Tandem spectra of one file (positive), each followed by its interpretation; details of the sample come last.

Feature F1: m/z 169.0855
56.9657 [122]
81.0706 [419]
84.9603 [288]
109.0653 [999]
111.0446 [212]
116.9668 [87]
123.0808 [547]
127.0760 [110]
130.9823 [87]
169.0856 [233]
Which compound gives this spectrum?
Ion C9H13O3+, likely [M+H]+ of C9H12O3; structure open.
Candidates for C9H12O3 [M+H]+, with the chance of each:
  3-methyl-2-(3-oxobutyl)-2H-furan-5-one, CC(=O)CCC1OC(=O)C=C1C: 0.18
  3,5-dimethyl-5-(2-oxopropyl)furan-2-one, CC(=O)CC1(C)C=C(C)C(=O)O1: 0.14
  CC(=O)CCC1=C(C)COC1=O (in silico): 0.07
  CC(=O)CC1OC(=O)C(C)=C1C (in silico): 0.03
  not listed: 0.58

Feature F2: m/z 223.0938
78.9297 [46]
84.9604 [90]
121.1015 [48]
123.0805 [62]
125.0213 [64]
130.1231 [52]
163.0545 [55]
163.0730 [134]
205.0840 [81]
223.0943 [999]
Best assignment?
Peaks explained: 205.0840 C10H14NaO3+, 163.0730 C8H12NaO2+, 125.0213 C4H6NaO3+. The ion is C10H16NaO4+.
Candidates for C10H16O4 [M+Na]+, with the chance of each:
  2-(1-hydroxy-4-oxocyclohexyl)ethyl acetate, CC(=O)OCCC1(O)CCC(=O)CC1: 0.14
  Stagonolide G, CC1OC(=O)CCC(O)CC=CC1O: 0.04
  CC(=O)OC1CCC(O)C2CCC1O2: 0.04
  not listed: 0.78

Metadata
MS platform: Q Exactive
Preparation in this study: Chemical standards in a 96-well plate analysed by LC-MS/MS on a Q Exactive, positive mode.
This injection: method: positive mode, Q Exactive; run type: standard; material: chemical standard
Dataset: MSMS-Chooser - GNPS00004
Tags: GNPS, MSMS-Chooser, Chemical Standards
Repository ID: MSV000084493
